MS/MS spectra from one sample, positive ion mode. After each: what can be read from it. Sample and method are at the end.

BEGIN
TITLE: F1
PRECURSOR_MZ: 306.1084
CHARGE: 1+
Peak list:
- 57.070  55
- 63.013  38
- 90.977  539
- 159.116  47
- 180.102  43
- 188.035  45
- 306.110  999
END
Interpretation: Formula only (level 4): C15H16FN3OS, [M+H]+. It comes off at 4.5 min.
Peak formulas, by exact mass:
- 57.070: C4H9+
- 159.116: C12H15+
- 306.110: precursor

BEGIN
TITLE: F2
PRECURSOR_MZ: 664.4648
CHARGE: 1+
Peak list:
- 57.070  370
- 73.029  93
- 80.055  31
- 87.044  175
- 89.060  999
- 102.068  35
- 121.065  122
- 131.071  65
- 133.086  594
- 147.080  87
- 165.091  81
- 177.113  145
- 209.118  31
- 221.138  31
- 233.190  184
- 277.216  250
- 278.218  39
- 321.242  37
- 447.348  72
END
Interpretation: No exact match. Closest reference: Nonoxynol-9, CCCCCCCCCc1ccc(OCCOCCOCCOCCOCCOCCOCCOCCOCCO)cc1 ([M+NH4]+ 634.4525), shifted by +30.0106 (+CH2O). Ion C34H66NO11+, neutral C34H62O11. The link is tentative. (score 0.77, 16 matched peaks). It comes off at 5.2 min.
Peak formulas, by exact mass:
- 57.070: C4H9+
- 87.044: C4H7O2+
- 89.060: C4H9O2+
- 121.065: C8H9O+
- 131.071: C6H11O3+
- 133.086: C6H13O3+
- 147.080: C10H11O+
- 165.091: C10H13O2+
- 177.113: C8H17O4+
- 209.118: C12H17O3+
- 221.138: C10H21O5+
- 277.216: C18H29O2+
- 321.242: C20H33O3+

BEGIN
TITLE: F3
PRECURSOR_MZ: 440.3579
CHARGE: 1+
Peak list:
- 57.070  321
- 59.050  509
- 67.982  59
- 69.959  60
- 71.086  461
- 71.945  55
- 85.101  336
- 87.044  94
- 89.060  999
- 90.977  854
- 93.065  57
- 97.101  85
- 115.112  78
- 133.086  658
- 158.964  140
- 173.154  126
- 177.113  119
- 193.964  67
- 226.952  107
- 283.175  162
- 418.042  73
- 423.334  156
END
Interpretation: Ion C22H50NO7+, likely [M+NH4]+ of C22H46O7; structure open. It comes off at 5.1 min.
Peak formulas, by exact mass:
- 57.070: C4H9+
- 59.050: C3H7O+
- 71.086: C5H11+
- 85.101: C6H13+
- 87.044: C4H7O2+
- 89.060: C4H9O2+
- 97.101: C7H13+
- 115.112: C7H15O+
- 133.086: C6H13O3+
- 173.154: C10H21O2+
- 177.113: C8H17O4+
- 283.175: C12H27O7+
- 423.334: C22H47O7+
Possible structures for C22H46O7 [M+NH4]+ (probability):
- CCCCCCCCCCOCCOCCOCCOCCOCCOCCO (0.44)
- CC(C)CCCCCCCOCCOCCOCCOCCOCCOCCO (0.07)
- other (0.49)

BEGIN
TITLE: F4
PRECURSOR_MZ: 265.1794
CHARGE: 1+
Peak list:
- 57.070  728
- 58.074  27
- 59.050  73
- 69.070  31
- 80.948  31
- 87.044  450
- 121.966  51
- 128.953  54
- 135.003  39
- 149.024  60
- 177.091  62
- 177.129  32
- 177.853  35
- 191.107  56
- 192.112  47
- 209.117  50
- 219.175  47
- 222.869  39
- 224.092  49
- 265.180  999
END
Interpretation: Ion C16H25O3+, likely [M+H]+ of C16H24O3; structure open. It comes off at 4.9 min.
Peak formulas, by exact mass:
- 57.070: C4H9+
- 59.050: C3H7O+
- 69.070: C5H9+
- 87.044: C4H7O2+
- 177.091: C11H13O2+
- 177.129: C12H17O+
- 191.107: C12H15O2+
- 209.117: C12H17O3+
- 219.175: C15H23O+
- 265.180: precursor

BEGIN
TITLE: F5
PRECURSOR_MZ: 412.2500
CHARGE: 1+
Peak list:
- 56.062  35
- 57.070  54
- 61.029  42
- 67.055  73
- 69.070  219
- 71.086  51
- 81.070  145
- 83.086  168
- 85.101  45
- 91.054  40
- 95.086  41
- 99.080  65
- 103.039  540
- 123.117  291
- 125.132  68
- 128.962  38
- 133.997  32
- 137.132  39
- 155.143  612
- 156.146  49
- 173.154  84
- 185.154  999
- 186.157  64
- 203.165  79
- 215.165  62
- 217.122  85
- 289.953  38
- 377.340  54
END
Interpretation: Ion C18H38NO9+, likely [M+NH4]+ of C18H34O9; structure open. It comes off at 5.8 min.
Peak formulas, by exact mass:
- 57.070: C4H9+
- 61.029: C2H5O2+
- 67.055: C5H7+
- 69.070: C5H9+
- 71.086: C5H11+
- 81.070: C6H9+
- 83.086: C6H11+
- 85.101: C6H13+
- 91.054: C7H7+
- 95.086: C7H11+
- 99.080: C6H11O+
- 103.039: C4H7O3+
- 123.117: C9H15+
- 125.132: C9H17+
- 155.143: C10H19O+
- 173.154: C10H21O2+
- 185.154: C11H21O2+
- 203.165: C11H23O3+
- 215.165: C12H23O3+
- 217.122: C14H17O2+

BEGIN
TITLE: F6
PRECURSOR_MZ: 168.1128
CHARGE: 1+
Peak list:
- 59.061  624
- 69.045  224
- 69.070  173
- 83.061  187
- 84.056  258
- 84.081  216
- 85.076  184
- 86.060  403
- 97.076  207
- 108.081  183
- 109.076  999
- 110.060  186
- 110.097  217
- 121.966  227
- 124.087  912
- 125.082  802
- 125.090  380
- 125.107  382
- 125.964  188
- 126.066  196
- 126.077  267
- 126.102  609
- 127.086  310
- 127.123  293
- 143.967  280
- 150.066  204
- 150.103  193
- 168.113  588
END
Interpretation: Best ion formula, uncertain: C8H14N3O+. It comes off at 7.7 min.
Peak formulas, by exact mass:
- 59.061: C2H7N2+
- 69.045: C3H5N2+
- 69.070: C5H9+
- 83.061: C4H7N2+
- 84.056: C3H6N3+
- 84.081: C5H10N+
- 85.076: C4H9N2+
- 86.060: C4H8NO+
- 97.076: C5H9N2+
- 108.081: C7H10N+
- 109.076: C6H9N2+
- 110.060: C6H8NO+
- 110.097: C7H12N+
- 124.087: C6H10N3+
- 125.107: C7H13N2+
- 126.066: C5H8N3O+
- 126.102: C6H12N3+
- 127.086: C6H11N2O+
- 150.103: C8H12N3+
- 168.113: precursor

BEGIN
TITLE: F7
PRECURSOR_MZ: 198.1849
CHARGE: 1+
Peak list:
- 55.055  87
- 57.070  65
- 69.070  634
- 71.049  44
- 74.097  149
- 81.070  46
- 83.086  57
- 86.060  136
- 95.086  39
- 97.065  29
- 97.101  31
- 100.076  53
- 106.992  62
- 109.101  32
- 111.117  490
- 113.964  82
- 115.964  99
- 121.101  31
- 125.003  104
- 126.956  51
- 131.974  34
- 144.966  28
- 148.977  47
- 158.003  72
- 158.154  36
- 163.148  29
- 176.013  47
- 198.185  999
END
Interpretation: Ion formula C12H24NO+; adduct and structure open. It comes off at 4.8 min.
Peak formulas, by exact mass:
- 55.055: C4H7+
- 57.070: C4H9+
- 69.070: C5H9+
- 71.049: C4H7O+
- 74.097: C4H12N+
- 81.070: C6H9+
- 83.086: C6H11+
- 86.060: C4H8NO+
- 95.086: C7H11+
- 97.065: C6H9O+
- 97.101: C7H13+
- 100.076: C5H10NO+
- 109.101: C8H13+
- 111.117: C8H15+
- 121.101: C9H13+
- 158.154: C9H20NO+
- 163.148: C12H19+
- 198.185: precursor

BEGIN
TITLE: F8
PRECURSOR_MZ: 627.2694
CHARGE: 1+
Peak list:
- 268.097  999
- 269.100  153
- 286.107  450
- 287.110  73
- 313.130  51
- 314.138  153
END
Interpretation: Ion formula C36H39N2O8+; adduct and structure open. It comes off at 4.7 min.
Peak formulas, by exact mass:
- 268.097: C16H14NO3+
- 286.107: C16H16NO4+
- 314.138: C18H20NO4+
Possible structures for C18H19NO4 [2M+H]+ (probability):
- Coumarin 314, CCOC(=O)c1cc2cc3c4c(c2oc1=O)CCCN4CCC3 (0.30)
- other (0.70)

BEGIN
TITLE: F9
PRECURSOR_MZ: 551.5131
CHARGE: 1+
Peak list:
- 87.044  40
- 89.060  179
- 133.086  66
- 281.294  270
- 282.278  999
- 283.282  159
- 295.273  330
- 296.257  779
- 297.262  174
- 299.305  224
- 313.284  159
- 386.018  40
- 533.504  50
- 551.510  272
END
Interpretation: Best ion formula, uncertain: C34H67N2O3+. It comes off at 6.2 min.
Peak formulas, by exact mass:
- 281.294: C18H37N2+
- 282.278: C18H36NO+
- 295.273: C18H35N2O+
- 296.257: C18H34NO2+
- 299.305: C18H39N2O+
- 313.284: C18H37N2O2+
- 533.504: C34H65N2O2+
- 551.510: precursor

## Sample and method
MS platform: Q Exactive
Run type: standard
Material: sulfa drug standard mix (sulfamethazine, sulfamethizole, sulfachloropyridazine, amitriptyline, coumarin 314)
Data set: ONR RatStudy
